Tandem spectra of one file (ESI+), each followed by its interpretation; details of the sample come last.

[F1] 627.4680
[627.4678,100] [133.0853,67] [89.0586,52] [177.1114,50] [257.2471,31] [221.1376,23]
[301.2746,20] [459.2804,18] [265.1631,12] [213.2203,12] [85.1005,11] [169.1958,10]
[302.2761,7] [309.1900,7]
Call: C32H67O11+; most likely C32H66O11 as [M+H]+. No structure assigned. Likely class: Organooxygen compounds. Retention 6.4 min.
Ranked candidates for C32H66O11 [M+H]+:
CCCCCCCCCCCCOCCOCCOCCOCCOCCOCCOCCOCCOCCOCCO, p=0.46
other, p=0.54
Peak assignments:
627.4678 precursor
459.2804 C20H43O11+
309.1900 C14H29O7+
301.2746 C18H37O3+
265.1631 C12H25O6+
257.2471 C16H33O2+
221.1376 C10H21O5+
213.2203 C14H29O+
177.1114 C8H17O4+
169.1958 C12H25+
133.0853 C6H13O3+
89.0586 C4H9O2+
85.1005 C6H13+

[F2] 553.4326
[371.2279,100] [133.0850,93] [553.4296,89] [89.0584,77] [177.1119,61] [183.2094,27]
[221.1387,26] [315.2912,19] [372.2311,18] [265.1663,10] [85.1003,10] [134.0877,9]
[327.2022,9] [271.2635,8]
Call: C29H61O9+; most likely C29H60O9 as [M+H]+. No structure assigned. Likely class: Organooxygen compounds. Retention 6.7 min.
Ranked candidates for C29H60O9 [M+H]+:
CCCCCCCCCCCCCOCCOCCOCCOCCOCCOCCOCCOCCO, p=0.36
CC(C)CCCCCCCCCCOCCOCCOCCOCCOCCOCCOCCOCCO, p=0.05
other, p=0.59
Peak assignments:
553.4296 precursor
371.2279 C16H35O9+
327.2022 C14H31O8+
271.2635 C17H35O2+
221.1387 C10H21O5+
177.1119 C8H17O4+
133.0850 C6H13O3+
85.1003 C6H13+

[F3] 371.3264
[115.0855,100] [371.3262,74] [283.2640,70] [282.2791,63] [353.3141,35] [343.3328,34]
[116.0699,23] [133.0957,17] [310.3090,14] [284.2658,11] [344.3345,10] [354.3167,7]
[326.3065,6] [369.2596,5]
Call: Composition C21H43N2O3+; not identified further. Retention 6.3 min.
Peak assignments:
371.3262 precursor
353.3141 C21H41N2O2+ (loss of H2O)
343.3328 C20H43N2O2+ (loss of CO)
310.3090 C20H40NO+ (loss of CH3NO2)
283.2640 C18H35O2+ (loss of C3H8N2O)
282.2791 C18H36NO+ (loss of C3H7NO2)
116.0699 C5H10NO2+
115.0855 C5H11N2O+

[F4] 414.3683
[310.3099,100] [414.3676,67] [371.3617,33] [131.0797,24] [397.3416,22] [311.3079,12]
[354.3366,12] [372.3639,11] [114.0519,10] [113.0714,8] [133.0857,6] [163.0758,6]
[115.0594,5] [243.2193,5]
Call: C23H48N3O3+; most likely C23H47N3O3 as [M+H]+. No structure assigned. Retention 6.8 min.
Ranked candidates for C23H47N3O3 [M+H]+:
N-[2-[carbamoyl(2-hydroxyethyl)amino]ethyl]octadecanamide, CCCCCCCCCCCCCCCCCC(=O)NCCN(CCO)C(N)=O, p=0.48
other, p=0.52
Peak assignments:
414.3676 precursor
397.3416 C23H45N2O3+ (loss of NH3)
371.3617 C22H47N2O2+ (loss of HNCO)
354.3366 C22H44NO2+ (loss of CH4N2O)
310.3099 C20H40NO+
163.0758 C10H11O2+
113.0714 C5H9N2O+

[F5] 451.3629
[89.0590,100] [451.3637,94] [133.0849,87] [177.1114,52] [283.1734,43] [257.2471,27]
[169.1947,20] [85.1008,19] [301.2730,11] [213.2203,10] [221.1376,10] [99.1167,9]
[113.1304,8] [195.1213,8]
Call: C24H51O7+; most likely C24H50O7 as [M+H]+. No structure assigned. Likely class: Organooxygen compounds. Retention 6.5 min.
Ranked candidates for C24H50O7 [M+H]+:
Hexaethylene glycol monododecyl ether, CCCCCCCCCCCCOCCOCCOCCOCCOCCOCCO, p=0.46
other, p=0.54
Peak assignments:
451.3637 precursor
301.2730 C18H37O3+
283.1734 C12H27O7+
257.2471 C16H33O2+
213.2203 C14H29O+
169.1947 C12H25+
99.1167 C7H15+
85.1008 C6H13+

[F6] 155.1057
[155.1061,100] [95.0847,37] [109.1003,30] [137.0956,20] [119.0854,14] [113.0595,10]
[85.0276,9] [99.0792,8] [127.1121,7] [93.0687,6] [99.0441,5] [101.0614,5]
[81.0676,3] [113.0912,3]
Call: C9H15O2+; most likely C9H14O2 as [M+H]+. No structure assigned. Retention 3.4 min.
Ranked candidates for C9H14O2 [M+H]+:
5-pent-1-enyloxolan-2-one, CCCC=CC1CCC(=O)O1, p=0.14
5-(3-methylbut-1-enyl)oxolan-2-one, CC(C)C=CC1CCC(=O)O1, p=0.04
other, p=0.82
Peak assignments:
155.1061 precursor
137.0956 C9H13O+ (loss of H2O)
127.1121 C8H15O+ (loss of CO)
119.0854 C9H11+ (loss of 2 H2O)
113.0595 C6H9O2+ (loss of C3H6)
109.1003 C8H13+ (loss of CH2O2)
99.0441 C5H7O2+ (loss of C4H8)
95.0847 C7H11+ (loss of C2H4O2)
93.0687 C7H9+ (loss of C2H6O2)
85.0276 C4H5O2+ (loss of C5H10)

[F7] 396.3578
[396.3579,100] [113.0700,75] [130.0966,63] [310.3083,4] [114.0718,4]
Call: C23H46N3O2+; most likely C23H45N3O2 as [M+H]+. No structure assigned. Retention 7.1 min.
Ranked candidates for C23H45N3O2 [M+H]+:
CCCCCCCCCCCCCCCCCC(=O)NCCN1CCNC1=O (in silico), p=0.20
other, p=0.80
Peak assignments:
396.3579 precursor
130.0966 C5H12N3O+
113.0700 C5H9N2O+

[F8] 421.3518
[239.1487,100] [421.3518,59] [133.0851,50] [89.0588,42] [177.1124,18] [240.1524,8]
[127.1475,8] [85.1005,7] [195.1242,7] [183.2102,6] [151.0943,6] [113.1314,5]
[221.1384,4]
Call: C23H49O6+; most likely C23H48O6 as [M+H]+. No structure assigned. Likely class: Organooxygen compounds. Retention 6.6 min.
Ranked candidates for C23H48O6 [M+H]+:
2-[2-[2-[2-(2-tridecoxyethoxy)ethoxy]ethoxy]ethoxy]ethanol, CCCCCCCCCCCCCOCCOCCOCCOCCOCCO, p=0.46
CC(C)CC(C)CC(C)CC(C)COCCOCCOCCOCCOCCO, p=0.04
CC(C)CC(C)CCCC(C)CCOCCOCCOCCOCCOCCO, p=0.03
other, p=0.47
Peak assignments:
421.3518 precursor
239.1487 C10H23O6+
183.2102 C13H27+
127.1475 C9H19+
113.1314 C8H17+
85.1005 C6H13+

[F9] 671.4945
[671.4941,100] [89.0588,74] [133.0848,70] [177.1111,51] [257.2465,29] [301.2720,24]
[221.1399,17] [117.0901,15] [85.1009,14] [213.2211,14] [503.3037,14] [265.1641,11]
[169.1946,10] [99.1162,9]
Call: C34H71O12+; most likely C34H70O12 as [M+H]+. No structure assigned. Likely class: Organooxygen compounds. Retention 6.4 min.
Ranked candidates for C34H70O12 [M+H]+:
CCCCCCCCCCCCOCCOCCOCCOCCOCCOCCOCCOCCOCCOCCOCCO, p=0.45
other, p=0.55
Peak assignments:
671.4941 precursor
503.3037 C22H47O12+
301.2720 C18H37O3+
265.1641 C12H25O6+
257.2465 C16H33O2+
213.2211 C14H29O+
177.1111 C8H17O4+
169.1946 C12H25+
133.0848 C6H13O3+
117.0901 C6H13O2+
99.1162 C7H15+
89.0588 C4H9O2+
85.1009 C6H13+

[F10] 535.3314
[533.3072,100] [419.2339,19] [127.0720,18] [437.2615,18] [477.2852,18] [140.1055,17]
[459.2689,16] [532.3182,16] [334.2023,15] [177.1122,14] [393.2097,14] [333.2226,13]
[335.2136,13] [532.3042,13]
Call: Unknown. Retention 4.5 min.

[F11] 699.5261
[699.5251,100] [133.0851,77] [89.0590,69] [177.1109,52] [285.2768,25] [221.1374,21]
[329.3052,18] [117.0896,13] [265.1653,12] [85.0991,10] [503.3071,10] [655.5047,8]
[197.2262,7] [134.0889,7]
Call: C36H75O12+; most likely C36H74O12 as [M+H]+. No structure assigned. Likely class: Organooxygen compounds. Retention 7.0 min.
Ranked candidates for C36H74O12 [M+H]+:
CCCCCCCCCCCCCCOCCOCCOCCOCCOCCOCCOCCOCCOCCOCCOCCO, p=0.47
other, p=0.53
Peak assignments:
699.5251 precursor
503.3071 C22H47O12+
329.3052 C20H41O3+
265.1653 C12H25O6+
221.1374 C10H21O5+
197.2262 C14H29+
177.1109 C8H17O4+
133.0851 C6H13O3+
89.0590 C4H9O2+

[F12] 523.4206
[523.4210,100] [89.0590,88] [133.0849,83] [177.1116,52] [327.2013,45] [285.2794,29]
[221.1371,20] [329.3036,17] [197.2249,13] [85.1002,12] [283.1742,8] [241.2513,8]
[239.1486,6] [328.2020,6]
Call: C28H59O8+; most likely C28H58O8 as [M+H]+. No structure assigned. Likely class: Organooxygen compounds. Retention 7.1 min.
Ranked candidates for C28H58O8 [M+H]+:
CCCCCCCCCCCCCCOCCOCCOCCOCCOCCOCCOCCO, p=0.45
other, p=0.55
Peak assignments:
523.4210 precursor
329.3036 C20H41O3+
327.2013 C14H31O8+
285.2794 C18H37O2+
283.1742 C12H27O7+
241.2513 C16H33O+
239.1486 C10H23O6+
85.1002 C6H13+

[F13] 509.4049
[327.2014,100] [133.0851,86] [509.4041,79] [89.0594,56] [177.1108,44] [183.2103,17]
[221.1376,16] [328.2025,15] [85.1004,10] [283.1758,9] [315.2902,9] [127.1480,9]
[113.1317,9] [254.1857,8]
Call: C27H57O8+; most likely C27H56O8 as [M+H]+. No structure assigned. Retention 6.6 min.
Ranked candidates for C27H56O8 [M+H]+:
CCCCCCCCCCCCCOCCOCCOCCOCCOCCOCCOCCO, p=0.27
CC(C)CCCCCCCCCCOCCOCCOCCOCCOCCOCCOCCO, p=0.11
other, p=0.62
Peak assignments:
509.4041 precursor
327.2014 C14H31O8+
315.2902 C19H39O3+
283.1758 C12H27O7+
183.2103 C13H27+
127.1480 C9H19+
113.1317 C8H17+
85.1004 C6H13+

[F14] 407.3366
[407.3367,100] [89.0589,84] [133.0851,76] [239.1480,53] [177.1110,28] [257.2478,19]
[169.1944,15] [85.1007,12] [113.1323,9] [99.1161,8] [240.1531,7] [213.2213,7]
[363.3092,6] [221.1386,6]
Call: C22H46O6, [M+H]+: Laureth-5 or an isomer (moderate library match). C(COCCCCCCCCCCCC)OCCOCCOCCOCCO Chain isomers are possible. Class: Organooxygen compounds. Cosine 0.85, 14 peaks. Retention 6.5 min.
Peak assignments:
407.3367 precursor
239.1480 C10H23O6+
169.1944 C12H25+
113.1323 C8H17+
99.1161 C7H15+
85.1007 C6H13+

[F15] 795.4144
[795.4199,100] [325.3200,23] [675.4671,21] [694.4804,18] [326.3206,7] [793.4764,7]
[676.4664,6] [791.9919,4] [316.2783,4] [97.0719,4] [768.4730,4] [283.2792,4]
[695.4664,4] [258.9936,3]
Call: No annotation. Retention 5.8 min.

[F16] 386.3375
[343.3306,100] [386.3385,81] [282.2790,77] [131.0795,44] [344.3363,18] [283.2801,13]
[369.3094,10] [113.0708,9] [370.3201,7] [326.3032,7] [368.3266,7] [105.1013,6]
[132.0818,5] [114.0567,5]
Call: C21H44N3O3+; most likely C21H43N3O3 as [M+H]+. No structure assigned. Retention 6.2 min.
Ranked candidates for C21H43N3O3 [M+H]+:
CCCCCCCCCCCCCCCC(=O)NCCN(CCO)C(N)=O (in silico), p=0.21
other, p=0.79
Peak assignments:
386.3385 precursor
369.3094 C21H41N2O3+ (loss of NH3)
368.3266 C21H42N3O2+ (loss of H2O)
343.3306 C20H43N2O2+ (loss of HNCO)
282.2790 C18H36NO+
113.0708 C5H9N2O+
105.1013 C4H13N2O+

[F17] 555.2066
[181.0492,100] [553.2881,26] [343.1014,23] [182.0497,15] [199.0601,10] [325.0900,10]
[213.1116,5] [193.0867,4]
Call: C26H35O13+; most likely C26H34O13 as [M+H]+. No structure assigned. Likely class: Tannins. Retention 2.9 min.
Ranked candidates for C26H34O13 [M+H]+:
COc1cc(C(=O)OCC2OC(Oc3c(OC)cc(CCCO)cc3OC)C(O)C(O)C2O)cc(OC)c1O (in silico), p=0.12
other, p=0.88
Peak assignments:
343.1014 C15H19O9+
325.0900 C15H17O8+
213.1116 C11H17O4+
199.0601 C9H11O5+
181.0492 C9H9O4+

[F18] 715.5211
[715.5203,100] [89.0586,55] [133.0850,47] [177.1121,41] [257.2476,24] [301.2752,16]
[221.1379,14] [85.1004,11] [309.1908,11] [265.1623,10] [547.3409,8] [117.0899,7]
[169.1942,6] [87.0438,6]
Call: C36H75O13+; most likely C36H74O13 as [M+H]+. No structure assigned. Likely class: Organooxygen compounds. Retention 6.4 min.
Ranked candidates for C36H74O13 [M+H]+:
CCCCCCCCCCCCOCCOCCOCCOCCOCCOCCOCCOCCOCCOCCOCCOCCO, p=0.30
other, p=0.70
Peak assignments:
715.5203 precursor
309.1908 C14H29O7+
257.2476 C16H33O2+
221.1379 C10H21O5+
177.1121 C8H17O4+
169.1942 C12H25+
133.0850 C6H13O3+
117.0899 C6H13O2+
89.0586 C4H9O2+
87.0438 C4H7O2+
85.1004 C6H13+

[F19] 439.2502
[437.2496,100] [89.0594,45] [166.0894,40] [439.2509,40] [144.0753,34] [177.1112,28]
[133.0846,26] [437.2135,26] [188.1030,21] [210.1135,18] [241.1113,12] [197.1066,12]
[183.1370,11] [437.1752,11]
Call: Unknown. Retention 3.2 min.

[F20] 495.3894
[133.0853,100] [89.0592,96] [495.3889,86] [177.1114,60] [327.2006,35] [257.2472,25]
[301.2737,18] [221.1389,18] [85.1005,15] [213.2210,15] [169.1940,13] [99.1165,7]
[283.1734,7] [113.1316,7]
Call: Level 3: related to the [M+H]+ ion of Laureth-5, CCCCCCCCCCCCOCCOCCOCCOCCOCCO, with +C4H8O2 (+88.0524 Da). (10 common, 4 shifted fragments) Formula C26H54O8, [M+H]+. Treat the relationship as a lead only. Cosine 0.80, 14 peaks. Retention 6.4 min.
Peak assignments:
495.3889 precursor
327.2006 C14H31O8+
283.1734 C12H27O7+
257.2472 C16H33O2+
221.1389 C10H21O5+
177.1114 C8H17O4+
169.1940 C12H25+
133.0853 C6H13O3+
113.1316 C8H17+
99.1165 C7H15+
89.0592 C4H9O2+
85.1005 C6H13+

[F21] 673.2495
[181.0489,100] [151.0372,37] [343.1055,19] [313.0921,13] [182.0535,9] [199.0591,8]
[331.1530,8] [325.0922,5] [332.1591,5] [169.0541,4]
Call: Composition C34H41O14+; not identified further. Retention 3.4 min.
Peak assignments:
331.1530 C19H23O5+
325.0922 C15H17O8+
313.0921 C14H17O8+
199.0591 C9H11O5+
181.0489 C9H9O4+

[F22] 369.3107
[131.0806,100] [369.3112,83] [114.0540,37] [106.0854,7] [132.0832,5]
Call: Tentative composition C21H41N2O3+. Retention 6.7 min.
Peak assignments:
369.3112 precursor
131.0806 C5H11N2O2+
114.0540 C5H8NO2+
106.0854 C4H12NO2+

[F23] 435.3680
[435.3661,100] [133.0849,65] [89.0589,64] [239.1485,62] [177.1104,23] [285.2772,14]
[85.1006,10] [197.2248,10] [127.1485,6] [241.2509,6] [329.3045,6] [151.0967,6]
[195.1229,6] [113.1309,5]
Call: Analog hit: Laureth-5 | CCCCCCCCCCCCOCCOCCOCCOCCOCCO | [M+H]+ | delta +28.0313 | +C2H4. 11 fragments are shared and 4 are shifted. That gives C24H50O6 ([M+H]+). Reads as C2H4 more (chain two carbons longer, or two methyls). The scaffold is a hypothesis. Retention 7.1 min.
Peak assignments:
435.3661 precursor
239.1485 C10H23O6+
195.1229 C8H19O5+
151.0967 C6H15O4+
127.1485 C9H19+
85.1006 C6H13+
